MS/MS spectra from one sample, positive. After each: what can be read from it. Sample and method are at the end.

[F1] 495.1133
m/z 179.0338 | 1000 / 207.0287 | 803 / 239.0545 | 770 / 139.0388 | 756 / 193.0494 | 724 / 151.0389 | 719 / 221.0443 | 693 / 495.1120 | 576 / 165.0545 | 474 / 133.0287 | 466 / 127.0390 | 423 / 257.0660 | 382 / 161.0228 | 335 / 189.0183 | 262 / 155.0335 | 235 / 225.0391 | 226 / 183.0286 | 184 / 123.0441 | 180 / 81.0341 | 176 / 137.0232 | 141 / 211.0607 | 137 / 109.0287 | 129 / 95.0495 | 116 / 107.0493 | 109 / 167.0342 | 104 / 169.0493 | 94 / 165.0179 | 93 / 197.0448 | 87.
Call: Ion formula C22H23O13+; adduct and structure open. It comes off at 3.6 min.
Peak formulas, by exact mass: 81.0341 C5H5O+ | 95.0495 C6H7O+ | 107.0493 C7H7O+ | 109.0287 C6H5O2+ | 123.0441 C7H7O2+ | 127.0390 C6H7O3+ | 133.0287 C8H5O2+ | 137.0232 C7H5O3+ | 139.0388 C7H7O3+ | 151.0389 C8H7O3+ | 155.0335 C7H7O4+ | 161.0228 C9H5O3+ | 165.0179 C8H5O4+ | 165.0545 C9H9O3+ | 167.0342 C8H7O4+ | 169.0493 C8H9O4+ | 179.0338 C9H7O4+ | 183.0286 C8H7O5+ | 193.0494 C10H9O4+ | 197.0448 C9H9O5+ | 207.0287 C10H7O5+ | 211.0607 C10H11O5+ | 221.0443 C11H9O5+ | 225.0391 C10H9O6+ | 239.0545 C11H11O6+ | 257.0660 C11H13O7+ | 495.1120 C22H23O13+ precursor

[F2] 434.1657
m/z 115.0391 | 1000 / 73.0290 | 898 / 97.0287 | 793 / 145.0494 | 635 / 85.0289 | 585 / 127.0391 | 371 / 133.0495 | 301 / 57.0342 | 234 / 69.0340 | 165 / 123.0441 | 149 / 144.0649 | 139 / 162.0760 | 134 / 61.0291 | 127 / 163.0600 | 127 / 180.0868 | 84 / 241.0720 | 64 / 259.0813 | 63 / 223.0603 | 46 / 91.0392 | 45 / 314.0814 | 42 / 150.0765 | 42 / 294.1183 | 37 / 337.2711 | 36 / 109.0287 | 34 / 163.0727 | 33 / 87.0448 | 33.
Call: C18H28NO11+; most likely C18H24O11 as [M+NH4]+. No structure assigned. It comes off at 3.6 min.
Possible structures for C18H24O11 [M+NH4]+ (probability): O=C(OC1OC(COC2OCC(O)C(O)C2O)C(O)C(O)C1O)c1ccccc1 49% | Paeonicluside, O=Cc1ccccc1OC1OC(COC2OCC(O)C(O)C2O)C(O)C(O)C1O 7% | not listed 44%
Peak formulas, by exact mass: 57.0342 C3H5O+ | 61.0291 C2H5O2+ | 69.0340 C4H5O+ | 73.0290 C3H5O2+ | 85.0289 C4H5O2+ | 91.0392 C3H7O3+ | 97.0287 C5H5O2+ | 115.0391 C5H7O3+ | 123.0441 C7H7O2+ | 127.0391 C6H7O3+ | 133.0495 C5H9O4+ | 145.0494 C6H9O4+ | 150.0765 C5H12NO4+ | 162.0760 C6H12NO4+ | 163.0600 C6H11O5+ | 180.0868 C6H14NO5+ | 223.0603 C11H11O5+ | 241.0720 C11H13O6+ | 259.0813 C11H15O7+

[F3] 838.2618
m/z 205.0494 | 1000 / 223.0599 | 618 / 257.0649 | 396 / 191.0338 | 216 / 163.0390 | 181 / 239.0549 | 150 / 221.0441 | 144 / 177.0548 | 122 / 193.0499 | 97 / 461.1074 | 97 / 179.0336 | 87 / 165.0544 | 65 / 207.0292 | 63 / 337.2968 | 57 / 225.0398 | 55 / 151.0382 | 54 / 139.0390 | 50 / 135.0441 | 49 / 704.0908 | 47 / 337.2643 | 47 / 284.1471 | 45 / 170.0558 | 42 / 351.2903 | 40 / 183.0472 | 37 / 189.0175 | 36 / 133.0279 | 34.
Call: C34H48NO23+; most likely C34H44O23 as [M+NH4]+. No structure assigned. It comes off at 3.6 min.
Possible structures for C34H44O23 [M+NH4]+ (probability): COC(=O)C1=COC(OC2OC(CO)C(O)C(O)C2O)C2C(=COC(O)C3(O)C4OC4C4C(C(=O)OC)=COC(OC5OC(CO)C(O)C(O)C5O)C43)C3OC3C12 24% | not listed 76%
Peak formulas, by exact mass: 135.0441 C8H7O2+ | 139.0390 C7H7O3+ | 163.0390 C9H7O3+ | 165.0544 C9H9O3+ | 177.0548 C10H9O3+ | 179.0336 C9H7O4+ | 191.0338 C10H7O4+ | 193.0499 C10H9O4+ | 205.0494 C11H9O4+ | 207.0292 C10H7O5+ | 221.0441 C11H9O5+ | 223.0599 C11H11O5+ | 225.0398 C10H9O6+ | 239.0549 C11H11O6+ | 257.0649 C11H13O7+ | 461.1074 C22H21O11+

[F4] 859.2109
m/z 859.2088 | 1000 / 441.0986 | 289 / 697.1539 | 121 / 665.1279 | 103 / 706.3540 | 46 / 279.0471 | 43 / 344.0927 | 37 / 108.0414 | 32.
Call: Not annotated. It comes off at 3.6 min.

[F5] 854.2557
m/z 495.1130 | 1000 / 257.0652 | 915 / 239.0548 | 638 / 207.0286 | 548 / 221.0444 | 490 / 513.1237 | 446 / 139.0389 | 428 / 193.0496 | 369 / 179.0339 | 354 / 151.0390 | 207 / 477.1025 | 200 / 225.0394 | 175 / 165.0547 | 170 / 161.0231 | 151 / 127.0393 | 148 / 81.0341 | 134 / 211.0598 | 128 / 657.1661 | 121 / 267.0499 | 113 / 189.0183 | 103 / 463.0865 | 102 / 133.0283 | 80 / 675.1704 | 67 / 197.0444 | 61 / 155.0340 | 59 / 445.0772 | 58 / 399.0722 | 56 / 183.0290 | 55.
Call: C34H48NO24+; most likely C34H44O24 as [M+NH4]+. No structure assigned. It comes off at 3.6 min.
Possible structures for C34H44O24 [M+NH4]+ (probability): COC(=O)C1=COC(OC2OC(CO)C(O)C(O)C2O)C2C1C1OC1C2(O)C(O)OC=C1C2OC2C2(O)C(C(=O)OC)=COC(OC3OC(CO)C(O)C(O)C3O)C12 (in silico) 11% | not listed 89%
Peak formulas, by exact mass: 81.0341 C5H5O+ | 127.0393 C6H7O3+ | 133.0283 C8H5O2+ | 139.0389 C7H7O3+ | 151.0390 C8H7O3+ | 155.0340 C7H7O4+ | 161.0231 C9H5O3+ | 165.0547 C9H9O3+ | 179.0339 C9H7O4+ | 183.0290 C8H7O5+ | 193.0496 C10H9O4+ | 197.0444 C9H9O5+ | 207.0286 C10H7O5+ | 211.0598 C10H11O5+ | 221.0444 C11H9O5+ | 225.0394 C10H9O6+ | 239.0548 C11H11O6+ | 257.0652 C11H13O7+ | 267.0499 C12H11O7+ | 399.0722 C20H15O9+ | 445.0772 C21H17O11+ | 463.0865 C21H19O12+ | 477.1025 C22H21O12+ | 495.1130 C22H23O13+ | 513.1237 C22H25O14+ | 657.1661 C28H33O18+

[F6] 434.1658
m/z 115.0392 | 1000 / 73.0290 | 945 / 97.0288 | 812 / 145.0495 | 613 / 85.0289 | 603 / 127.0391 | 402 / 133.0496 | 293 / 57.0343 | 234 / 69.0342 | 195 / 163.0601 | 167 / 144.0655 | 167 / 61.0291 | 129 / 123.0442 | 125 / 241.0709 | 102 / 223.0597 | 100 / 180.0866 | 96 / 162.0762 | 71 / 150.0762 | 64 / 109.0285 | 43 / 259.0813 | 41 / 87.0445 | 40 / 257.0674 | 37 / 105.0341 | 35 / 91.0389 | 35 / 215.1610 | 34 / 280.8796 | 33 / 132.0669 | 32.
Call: C18H28NO11+; most likely C18H24O11 as [M+NH4]+. No structure assigned. It comes off at 3.5 min.
Possible structures for C18H24O11 [M+NH4]+ (probability): O=C(OC1OC(COC2OCC(O)C(O)C2O)C(O)C(O)C1O)c1ccccc1 49% | Paeonicluside, O=Cc1ccccc1OC1OC(COC2OCC(O)C(O)C2O)C(O)C(O)C1O 7% | not listed 44%
Peak formulas, by exact mass: 57.0343 C3H5O+ | 61.0291 C2H5O2+ | 69.0342 C4H5O+ | 73.0290 C3H5O2+ | 85.0289 C4H5O2+ | 97.0288 C5H5O2+ | 109.0285 C6H5O2+ | 115.0392 C5H7O3+ | 123.0442 C7H7O2+ | 127.0391 C6H7O3+ | 133.0496 C5H9O4+ | 145.0495 C6H9O4+ | 150.0762 C5H12NO4+ | 162.0762 C6H12NO4+ | 163.0601 C6H11O5+ | 180.0866 C6H14NO5+ | 223.0597 C11H11O5+ | 241.0709 C11H13O6+ | 259.0813 C11H15O7+

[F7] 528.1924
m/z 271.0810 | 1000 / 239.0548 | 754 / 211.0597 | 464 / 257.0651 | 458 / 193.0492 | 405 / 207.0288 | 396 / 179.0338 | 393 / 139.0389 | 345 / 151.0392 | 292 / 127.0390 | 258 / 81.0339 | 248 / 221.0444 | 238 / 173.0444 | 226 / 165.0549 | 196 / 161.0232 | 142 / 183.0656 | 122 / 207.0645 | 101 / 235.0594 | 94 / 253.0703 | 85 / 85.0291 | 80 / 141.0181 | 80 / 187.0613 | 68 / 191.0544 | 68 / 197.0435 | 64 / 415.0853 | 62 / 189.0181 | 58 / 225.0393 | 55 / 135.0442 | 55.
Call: C20H34NO15+; most likely C20H30O15 as [M+NH4]+. No structure assigned. It comes off at 3.6 min.
Peak formulas, by exact mass: 81.0339 C5H5O+ | 85.0291 C4H5O2+ | 127.0390 C6H7O3+ | 135.0442 C8H7O2+ | 139.0389 C7H7O3+ | 141.0181 C6H5O4+ | 151.0392 C8H7O3+ | 161.0232 C9H5O3+ | 165.0549 C9H9O3+ | 173.0444 C7H9O5+ | 179.0338 C9H7O4+ | 183.0656 C9H11O4+ | 187.0613 C8H11O5+ | 191.0544 C7H11O6+ | 193.0492 C10H9O4+ | 207.0288 C10H7O5+ | 207.0645 C11H11O4+ | 211.0597 C10H11O5+ | 221.0444 C11H9O5+ | 225.0393 C10H9O6+ | 235.0594 C12H11O5+ | 239.0548 C11H11O6+ | 253.0703 C12H13O6+ | 257.0651 C11H13O7+ | 271.0810 C12H15O7+

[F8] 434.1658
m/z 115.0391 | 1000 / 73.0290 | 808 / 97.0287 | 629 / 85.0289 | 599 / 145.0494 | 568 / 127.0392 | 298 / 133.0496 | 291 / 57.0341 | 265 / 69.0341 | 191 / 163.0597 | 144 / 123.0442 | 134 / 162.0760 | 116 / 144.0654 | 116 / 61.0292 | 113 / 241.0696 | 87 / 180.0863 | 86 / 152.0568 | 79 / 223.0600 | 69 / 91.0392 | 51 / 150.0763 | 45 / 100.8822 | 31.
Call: C18H28NO11+; most likely C18H24O11 as [M+NH4]+. No structure assigned. It comes off at 3.6 min.
Possible structures for C18H24O11 [M+NH4]+ (probability): O=C(OC1OC(COC2OCC(O)C(O)C2O)C(O)C(O)C1O)c1ccccc1 49% | Paeonicluside, O=Cc1ccccc1OC1OC(COC2OCC(O)C(O)C2O)C(O)C(O)C1O 7% | not listed 44%
Peak formulas, by exact mass: 57.0341 C3H5O+ | 61.0292 C2H5O2+ | 69.0341 C4H5O+ | 73.0290 C3H5O2+ | 85.0289 C4H5O2+ | 91.0392 C3H7O3+ | 97.0287 C5H5O2+ | 115.0391 C5H7O3+ | 123.0442 C7H7O2+ | 127.0392 C6H7O3+ | 133.0496 C5H9O4+ | 145.0494 C6H9O4+ | 150.0763 C5H12NO4+ | 162.0760 C6H12NO4+ | 163.0597 C6H11O5+ | 180.0863 C6H14NO5+ | 223.0600 C11H11O5+

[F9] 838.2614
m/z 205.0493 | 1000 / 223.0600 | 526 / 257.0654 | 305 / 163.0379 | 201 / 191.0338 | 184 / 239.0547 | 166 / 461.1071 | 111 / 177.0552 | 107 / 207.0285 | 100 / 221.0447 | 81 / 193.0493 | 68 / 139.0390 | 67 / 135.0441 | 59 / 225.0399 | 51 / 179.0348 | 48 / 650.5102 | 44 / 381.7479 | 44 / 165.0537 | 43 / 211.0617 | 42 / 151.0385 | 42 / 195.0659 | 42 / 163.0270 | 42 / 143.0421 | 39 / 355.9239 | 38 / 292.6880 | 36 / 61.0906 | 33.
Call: C34H48NO23+; most likely C34H44O23 as [M+NH4]+. No structure assigned. It comes off at 3.6 min.
Possible structures for C34H44O23 [M+NH4]+ (probability): COC(=O)C1=COC(OC2OC(CO)C(O)C(O)C2O)C2C(=COC(O)C3(O)C4OC4C4C(C(=O)OC)=COC(OC5OC(CO)C(O)C(O)C5O)C43)C3OC3C12 24% | not listed 76%
Peak formulas, by exact mass: 135.0441 C8H7O2+ | 139.0390 C7H7O3+ | 151.0385 C8H7O3+ | 177.0552 C10H9O3+ | 179.0348 C9H7O4+ | 191.0338 C10H7O4+ | 193.0493 C10H9O4+ | 195.0659 C10H11O4+ | 205.0493 C11H9O4+ | 207.0285 C10H7O5+ | 221.0447 C11H9O5+ | 223.0600 C11H11O5+ | 225.0399 C10H9O6+ | 239.0547 C11H11O6+ | 257.0654 C11H13O7+ | 461.1071 C22H21O11+

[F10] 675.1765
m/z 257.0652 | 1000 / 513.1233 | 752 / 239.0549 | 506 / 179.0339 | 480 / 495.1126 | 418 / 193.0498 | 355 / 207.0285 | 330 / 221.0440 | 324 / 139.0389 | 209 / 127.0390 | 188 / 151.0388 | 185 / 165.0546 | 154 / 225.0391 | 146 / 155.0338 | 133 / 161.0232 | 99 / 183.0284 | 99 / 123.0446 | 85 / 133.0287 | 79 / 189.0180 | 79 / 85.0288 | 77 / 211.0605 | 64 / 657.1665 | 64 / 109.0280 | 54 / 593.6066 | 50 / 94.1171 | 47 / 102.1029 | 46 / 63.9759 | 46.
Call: Ion formula probably C28H35O19+. Another ion of the same compound would help confirm this. It comes off at 3.6 min.
Peak formulas, by exact mass: 85.0288 C4H5O2+ | 109.0280 C6H5O2+ | 123.0446 C7H7O2+ | 127.0390 C6H7O3+ | 133.0287 C8H5O2+ | 139.0389 C7H7O3+ | 151.0388 C8H7O3+ | 155.0338 C7H7O4+ | 161.0232 C9H5O3+ | 165.0546 C9H9O3+ | 179.0339 C9H7O4+ | 183.0284 C8H7O5+ | 193.0498 C10H9O4+ | 207.0285 C10H7O5+ | 211.0605 C10H11O5+ | 221.0440 C11H9O5+ | 225.0391 C10H9O6+ | 239.0549 C11H11O6+ | 257.0652 C11H13O7+ | 495.1126 C22H23O13+ | 513.1233 C22H25O14+ | 657.1665 C28H33O18+ (H2O lost)

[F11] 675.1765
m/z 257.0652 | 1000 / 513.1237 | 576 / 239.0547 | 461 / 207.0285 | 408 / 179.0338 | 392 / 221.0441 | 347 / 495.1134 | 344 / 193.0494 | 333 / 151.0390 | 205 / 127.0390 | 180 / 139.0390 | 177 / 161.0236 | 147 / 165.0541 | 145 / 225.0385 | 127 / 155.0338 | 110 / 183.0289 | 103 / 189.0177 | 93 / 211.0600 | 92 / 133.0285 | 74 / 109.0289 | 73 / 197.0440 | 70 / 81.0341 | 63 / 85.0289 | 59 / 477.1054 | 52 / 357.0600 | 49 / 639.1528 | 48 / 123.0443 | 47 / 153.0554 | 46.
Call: Ion formula probably C28H35O19+. Another ion of the same compound would help confirm this. It comes off at 3.6 min.
Peak formulas, by exact mass: 81.0341 C5H5O+ | 85.0289 C4H5O2+ | 109.0289 C6H5O2+ | 123.0443 C7H7O2+ | 127.0390 C6H7O3+ | 133.0285 C8H5O2+ | 139.0390 C7H7O3+ | 151.0390 C8H7O3+ | 153.0554 C8H9O3+ | 155.0338 C7H7O4+ | 161.0236 C9H5O3+ | 165.0541 C9H9O3+ | 179.0338 C9H7O4+ | 183.0289 C8H7O5+ | 193.0494 C10H9O4+ | 197.0440 C9H9O5+ | 207.0285 C10H7O5+ | 211.0600 C10H11O5+ | 221.0441 C11H9O5+ | 239.0547 C11H11O6+ | 257.0652 C11H13O7+ | 357.0600 C18H13O8+ | 477.1054 C22H21O12+ | 495.1134 C22H23O13+ | 513.1237 C22H25O14+

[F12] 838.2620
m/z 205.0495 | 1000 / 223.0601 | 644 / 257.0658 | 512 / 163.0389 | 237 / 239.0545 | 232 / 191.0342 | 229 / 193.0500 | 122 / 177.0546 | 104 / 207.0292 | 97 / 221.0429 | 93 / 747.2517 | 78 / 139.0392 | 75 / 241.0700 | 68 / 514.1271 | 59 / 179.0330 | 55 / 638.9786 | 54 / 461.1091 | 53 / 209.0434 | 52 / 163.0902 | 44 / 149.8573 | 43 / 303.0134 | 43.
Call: C34H48NO23+; most likely C34H44O23 as [M+NH4]+. No structure assigned. It comes off at 3.5 min.
Possible structures for C34H44O23 [M+NH4]+ (probability): COC(=O)C1=COC(OC2OC(CO)C(O)C(O)C2O)C2C(=COC(O)C3(O)C4OC4C4C(C(=O)OC)=COC(OC5OC(CO)C(O)C(O)C5O)C43)C3OC3C12 24% | not listed 76%
Peak formulas, by exact mass: 139.0392 C7H7O3+ | 163.0389 C9H7O3+ | 177.0546 C10H9O3+ | 191.0342 C10H7O4+ | 193.0500 C10H9O4+ | 205.0495 C11H9O4+ | 207.0292 C10H7O5+ | 223.0601 C11H11O5+ | 239.0545 C11H11O6+ | 241.0700 C11H13O6+ | 257.0658 C11H13O7+ | 461.1091 C22H21O11+ | 514.1271 C14H28NO19+

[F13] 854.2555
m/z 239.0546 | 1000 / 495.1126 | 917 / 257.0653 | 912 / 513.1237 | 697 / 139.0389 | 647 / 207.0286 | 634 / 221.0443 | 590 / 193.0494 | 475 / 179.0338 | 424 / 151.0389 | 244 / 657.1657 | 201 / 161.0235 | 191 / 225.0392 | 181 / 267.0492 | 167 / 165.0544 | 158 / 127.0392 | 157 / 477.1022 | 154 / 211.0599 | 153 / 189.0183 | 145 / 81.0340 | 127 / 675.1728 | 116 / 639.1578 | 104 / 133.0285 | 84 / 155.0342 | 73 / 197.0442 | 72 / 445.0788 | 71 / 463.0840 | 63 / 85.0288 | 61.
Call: C34H48NO24+; most likely C34H44O24 as [M+NH4]+. No structure assigned. It comes off at 3.6 min.
Possible structures for C34H44O24 [M+NH4]+ (probability): COC(=O)C1=COC(OC2OC(CO)C(O)C(O)C2O)C2C1C1OC1C2(O)C(O)OC=C1C2OC2C2(O)C(C(=O)OC)=COC(OC3OC(CO)C(O)C(O)C3O)C12 (in silico) 11% | not listed 89%
Peak formulas, by exact mass: 81.0340 C5H5O+ | 85.0288 C4H5O2+ | 127.0392 C6H7O3+ | 133.0285 C8H5O2+ | 139.0389 C7H7O3+ | 151.0389 C8H7O3+ | 155.0342 C7H7O4+ | 161.0235 C9H5O3+ | 165.0544 C9H9O3+ | 179.0338 C9H7O4+ | 193.0494 C10H9O4+ | 197.0442 C9H9O5+ | 207.0286 C10H7O5+ | 211.0599 C10H11O5+ | 221.0443 C11H9O5+ | 225.0392 C10H9O6+ | 239.0546 C11H11O6+ | 257.0653 C11H13O7+ | 267.0492 C12H11O7+ | 445.0788 C21H17O11+ | 477.1022 C22H21O12+ | 495.1126 C22H23O13+ | 513.1237 C22H25O14+ | 657.1657 C28H33O18+

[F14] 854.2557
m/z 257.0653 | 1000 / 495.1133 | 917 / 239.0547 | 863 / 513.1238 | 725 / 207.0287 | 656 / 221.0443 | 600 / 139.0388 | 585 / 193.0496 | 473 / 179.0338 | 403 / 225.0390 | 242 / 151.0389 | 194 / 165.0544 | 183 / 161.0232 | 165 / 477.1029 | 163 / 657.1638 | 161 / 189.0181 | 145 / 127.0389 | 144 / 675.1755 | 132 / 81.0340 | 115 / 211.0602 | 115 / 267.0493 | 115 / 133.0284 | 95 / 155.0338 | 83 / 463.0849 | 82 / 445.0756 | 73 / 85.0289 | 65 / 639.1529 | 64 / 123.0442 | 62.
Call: C34H48NO24+; most likely C34H44O24 as [M+NH4]+. No structure assigned. It comes off at 3.5 min.
Possible structures for C34H44O24 [M+NH4]+ (probability): COC(=O)C1=COC(OC2OC(CO)C(O)C(O)C2O)C2C1C1OC1C2(O)C(O)OC=C1C2OC2C2(O)C(C(=O)OC)=COC(OC3OC(CO)C(O)C(O)C3O)C12 (in silico) 11% | not listed 89%
Peak formulas, by exact mass: 81.0340 C5H5O+ | 85.0289 C4H5O2+ | 123.0442 C7H7O2+ | 127.0389 C6H7O3+ | 133.0284 C8H5O2+ | 139.0388 C7H7O3+ | 151.0389 C8H7O3+ | 155.0338 C7H7O4+ | 161.0232 C9H5O3+ | 165.0544 C9H9O3+ | 179.0338 C9H7O4+ | 193.0496 C10H9O4+ | 207.0287 C10H7O5+ | 211.0602 C10H11O5+ | 221.0443 C11H9O5+ | 225.0390 C10H9O6+ | 239.0547 C11H11O6+ | 257.0653 C11H13O7+ | 267.0493 C12H11O7+ | 445.0756 C21H17O11+ | 477.1029 C22H21O12+ | 495.1133 C22H23O13+ | 513.1238 C22H25O14+ | 657.1638 C28H33O18+ | 675.1755 C28H35O19+

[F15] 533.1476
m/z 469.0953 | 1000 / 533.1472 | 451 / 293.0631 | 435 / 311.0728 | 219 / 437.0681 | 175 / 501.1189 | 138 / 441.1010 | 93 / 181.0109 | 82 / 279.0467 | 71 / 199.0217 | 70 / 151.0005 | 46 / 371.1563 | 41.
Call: C20H30NaO15+; most likely C20H30O15 as [M+Na]+. No structure assigned. Another ion of the same compound would help confirm this. It comes off at 3.6 min.
Peak formulas, by exact mass: 151.0005 C5H4NaO4+ | 181.0109 C6H6NaO5+ | 199.0217 C6H8NaO6+ | 279.0467 C11H12NaO7+ | 293.0631 C12H14NaO7+ | 311.0728 C12H16NaO8+ | 371.1563 C14H27O11+ | 533.1472 C20H30NaO15+ precursor

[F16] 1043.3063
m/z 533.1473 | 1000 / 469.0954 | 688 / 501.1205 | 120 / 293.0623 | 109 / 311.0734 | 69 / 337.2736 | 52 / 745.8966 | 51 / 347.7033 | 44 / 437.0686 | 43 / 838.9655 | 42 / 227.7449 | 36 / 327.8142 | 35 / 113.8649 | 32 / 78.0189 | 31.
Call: Not annotated. It comes off at 3.6 min.

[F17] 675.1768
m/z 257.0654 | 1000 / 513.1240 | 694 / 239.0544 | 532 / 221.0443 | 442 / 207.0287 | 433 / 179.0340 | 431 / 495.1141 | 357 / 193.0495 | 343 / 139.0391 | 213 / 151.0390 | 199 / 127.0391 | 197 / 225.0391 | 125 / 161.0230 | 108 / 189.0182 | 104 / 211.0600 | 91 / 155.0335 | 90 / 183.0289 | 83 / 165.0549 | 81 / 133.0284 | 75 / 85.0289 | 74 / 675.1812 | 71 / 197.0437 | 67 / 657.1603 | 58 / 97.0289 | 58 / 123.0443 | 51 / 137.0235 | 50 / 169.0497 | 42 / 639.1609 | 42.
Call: Ion formula probably C28H35O19+. Another ion of the same compound would help confirm this. It comes off at 3.5 min.
Peak formulas, by exact mass: 85.0289 C4H5O2+ | 97.0289 C5H5O2+ | 123.0443 C7H7O2+ | 127.0391 C6H7O3+ | 133.0284 C8H5O2+ | 137.0235 C7H5O3+ | 139.0391 C7H7O3+ | 151.0390 C8H7O3+ | 155.0335 C7H7O4+ | 161.0230 C9H5O3+ | 165.0549 C9H9O3+ | 169.0497 C8H9O4+ | 179.0340 C9H7O4+ | 183.0289 C8H7O5+ | 193.0495 C10H9O4+ | 197.0437 C9H9O5+ | 207.0287 C10H7O5+ | 211.0600 C10H11O5+ | 221.0443 C11H9O5+ | 225.0391 C10H9O6+ | 239.0544 C11H11O6+ | 257.0654 C11H13O7+ | 495.1141 C22H23O13+ | 513.1240 C22H25O14+ | 675.1812 C28H35O19+ precursor

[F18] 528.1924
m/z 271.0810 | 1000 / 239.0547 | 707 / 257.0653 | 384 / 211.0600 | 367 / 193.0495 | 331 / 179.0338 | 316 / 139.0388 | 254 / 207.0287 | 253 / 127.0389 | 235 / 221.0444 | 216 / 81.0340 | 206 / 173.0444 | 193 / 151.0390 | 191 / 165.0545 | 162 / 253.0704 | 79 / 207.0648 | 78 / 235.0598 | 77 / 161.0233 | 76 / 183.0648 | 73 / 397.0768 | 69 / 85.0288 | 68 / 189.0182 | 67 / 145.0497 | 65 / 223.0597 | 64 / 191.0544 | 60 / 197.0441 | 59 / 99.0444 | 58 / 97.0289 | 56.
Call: C20H34NO15+; most likely C20H30O15 as [M+NH4]+. No structure assigned. It comes off at 3.6 min.
Peak formulas, by exact mass: 81.0340 C5H5O+ | 85.0288 C4H5O2+ | 97.0289 C5H5O2+ | 99.0444 C5H7O2+ | 127.0389 C6H7O3+ | 139.0388 C7H7O3+ | 145.0497 C6H9O4+ | 151.0390 C8H7O3+ | 161.0233 C9H5O3+ | 165.0545 C9H9O3+ | 173.0444 C7H9O5+ | 179.0338 C9H7O4+ | 183.0648 C9H11O4+ | 191.0544 C7H11O6+ | 193.0495 C10H9O4+ | 197.0441 C9H9O5+ | 207.0287 C10H7O5+ | 207.0648 C11H11O4+ | 211.0600 C10H11O5+ | 221.0444 C11H9O5+ | 223.0597 C11H11O5+ | 235.0598 C12H11O5+ | 239.0547 C11H11O6+ | 253.0704 C12H13O6+ | 257.0653 C11H13O7+ | 271.0810 C12H15O7+ | 397.0768 C17H17O11+

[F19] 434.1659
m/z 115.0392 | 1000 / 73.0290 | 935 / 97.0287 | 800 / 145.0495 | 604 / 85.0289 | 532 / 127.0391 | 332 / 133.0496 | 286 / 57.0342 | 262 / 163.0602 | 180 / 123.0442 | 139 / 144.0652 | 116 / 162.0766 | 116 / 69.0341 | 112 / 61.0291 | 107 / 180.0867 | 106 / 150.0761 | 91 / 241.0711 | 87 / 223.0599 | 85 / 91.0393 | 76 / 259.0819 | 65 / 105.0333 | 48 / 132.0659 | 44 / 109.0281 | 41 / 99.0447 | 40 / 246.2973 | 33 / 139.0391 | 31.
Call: C18H28NO11+; most likely C18H24O11 as [M+NH4]+. No structure assigned. It comes off at 3.5 min.
Possible structures for C18H24O11 [M+NH4]+ (probability): O=C(OC1OC(COC2OCC(O)C(O)C2O)C(O)C(O)C1O)c1ccccc1 49% | Paeonicluside, O=Cc1ccccc1OC1OC(COC2OCC(O)C(O)C2O)C(O)C(O)C1O 7% | not listed 44%
Peak formulas, by exact mass: 57.0342 C3H5O+ | 61.0291 C2H5O2+ | 69.0341 C4H5O+ | 73.0290 C3H5O2+ | 85.0289 C4H5O2+ | 91.0393 C3H7O3+ | 97.0287 C5H5O2+ | 105.0333 C7H5O+ | 109.0281 C6H5O2+ | 115.0392 C5H7O3+ | 123.0442 C7H7O2+ | 127.0391 C6H7O3+ | 133.0496 C5H9O4+ | 145.0495 C6H9O4+ | 150.0761 C5H12NO4+ | 162.0766 C6H12NO4+ | 163.0602 C6H11O5+ | 180.0867 C6H14NO5+ | 223.0599 C11H11O5+ | 241.0711 C11H13O6+ | 259.0819 C11H15O7+

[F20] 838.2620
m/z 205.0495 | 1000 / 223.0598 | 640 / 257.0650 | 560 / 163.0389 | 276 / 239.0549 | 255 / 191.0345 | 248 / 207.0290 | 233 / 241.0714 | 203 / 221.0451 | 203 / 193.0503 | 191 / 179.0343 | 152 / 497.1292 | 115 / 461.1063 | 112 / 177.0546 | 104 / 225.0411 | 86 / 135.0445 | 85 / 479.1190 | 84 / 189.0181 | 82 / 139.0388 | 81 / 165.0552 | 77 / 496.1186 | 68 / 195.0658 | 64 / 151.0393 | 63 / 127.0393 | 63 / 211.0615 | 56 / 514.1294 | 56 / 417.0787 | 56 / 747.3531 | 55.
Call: C34H48NO23+; most likely C34H44O23 as [M+NH4]+. No structure assigned. It comes off at 3.6 min.
Possible structures for C34H44O23 [M+NH4]+ (probability): COC(=O)C1=COC(OC2OC(CO)C(O)C(O)C2O)C2C(=COC(O)C3(O)C4OC4C4C(C(=O)OC)=COC(OC5OC(CO)C(O)C(O)C5O)C43)C3OC3C12 24% | not listed 76%
Peak formulas, by exact mass: 127.0393 C6H7O3+ | 135.0445 C8H7O2+ | 139.0388 C7H7O3+ | 151.0393 C8H7O3+ | 163.0389 C9H7O3+ | 165.0552 C9H9O3+ | 177.0546 C10H9O3+ | 179.0343 C9H7O4+ | 191.0345 C10H7O4+ | 193.0503 C10H9O4+ | 195.0658 C10H11O4+ | 205.0495 C11H9O4+ | 207.0290 C10H7O5+ | 211.0615 C10H11O5+ | 221.0451 C11H9O5+ | 223.0598 C11H11O5+ | 239.0549 C11H11O6+ | 241.0714 C11H13O6+ | 257.0650 C11H13O7+ | 461.1063 C22H21O11+ | 479.1190 C22H23O12+ | 497.1292 C22H25O13+

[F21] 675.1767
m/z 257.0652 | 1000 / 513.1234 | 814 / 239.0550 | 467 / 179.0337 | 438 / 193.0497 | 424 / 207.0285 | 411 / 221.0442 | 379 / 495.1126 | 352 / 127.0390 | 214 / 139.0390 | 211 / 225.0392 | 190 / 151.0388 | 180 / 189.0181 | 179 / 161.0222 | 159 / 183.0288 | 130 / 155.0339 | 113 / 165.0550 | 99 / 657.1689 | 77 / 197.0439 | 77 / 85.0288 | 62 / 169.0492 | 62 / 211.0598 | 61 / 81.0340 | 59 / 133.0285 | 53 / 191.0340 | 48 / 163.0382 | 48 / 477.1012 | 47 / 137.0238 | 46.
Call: Ion formula probably C28H35O19+. Another ion of the same compound would help confirm this. It comes off at 3.5 min.
Peak formulas, by exact mass: 81.0340 C5H5O+ | 85.0288 C4H5O2+ | 127.0390 C6H7O3+ | 133.0285 C8H5O2+ | 137.0238 C7H5O3+ | 139.0390 C7H7O3+ | 151.0388 C8H7O3+ | 155.0339 C7H7O4+ | 165.0550 C9H9O3+ | 169.0492 C8H9O4+ | 179.0337 C9H7O4+ | 183.0288 C8H7O5+ | 191.0340 C10H7O4+ | 193.0497 C10H9O4+ | 197.0439 C9H9O5+ | 207.0285 C10H7O5+ | 211.0598 C10H11O5+ | 221.0442 C11H9O5+ | 225.0392 C10H9O6+ | 239.0550 C11H11O6+ | 257.0652 C11H13O7+ | 477.1012 C22H21O12+ | 495.1126 C22H23O13+ | 513.1234 C22H25O14+ | 657.1689 C28H33O18+ (H2O lost)

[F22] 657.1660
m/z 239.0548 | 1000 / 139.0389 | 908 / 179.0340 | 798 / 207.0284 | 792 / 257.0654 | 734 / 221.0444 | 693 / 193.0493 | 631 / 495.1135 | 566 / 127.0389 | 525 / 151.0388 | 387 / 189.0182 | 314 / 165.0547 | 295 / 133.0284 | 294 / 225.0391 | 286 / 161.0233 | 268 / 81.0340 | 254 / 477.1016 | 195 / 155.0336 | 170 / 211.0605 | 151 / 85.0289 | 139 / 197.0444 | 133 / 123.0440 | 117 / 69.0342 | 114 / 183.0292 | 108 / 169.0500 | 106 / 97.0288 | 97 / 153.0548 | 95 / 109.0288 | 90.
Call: Ion formula probably C28H33O18+. It comes off at 3.6 min.
Peak formulas, by exact mass: 69.0342 C4H5O+ | 81.0340 C5H5O+ | 85.0289 C4H5O2+ | 97.0288 C5H5O2+ | 109.0288 C6H5O2+ | 123.0440 C7H7O2+ | 127.0389 C6H7O3+ | 133.0284 C8H5O2+ | 139.0389 C7H7O3+ | 151.0388 C8H7O3+ | 153.0548 C8H9O3+ | 155.0336 C7H7O4+ | 161.0233 C9H5O3+ | 165.0547 C9H9O3+ | 169.0500 C8H9O4+ | 179.0340 C9H7O4+ | 183.0292 C8H7O5+ | 193.0493 C10H9O4+ | 197.0444 C9H9O5+ | 207.0284 C10H7O5+ | 211.0605 C10H11O5+ | 221.0444 C11H9O5+ | 225.0391 C10H9O6+ | 239.0548 C11H11O6+ | 257.0654 C11H13O7+ | 477.1016 C22H21O12+ | 495.1135 C22H23O13+

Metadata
Sample origin: Pentas
Mass spectrometer: Orbitrap Fusion
Run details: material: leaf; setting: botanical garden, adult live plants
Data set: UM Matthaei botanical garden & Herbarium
Keywords: Plant peptides
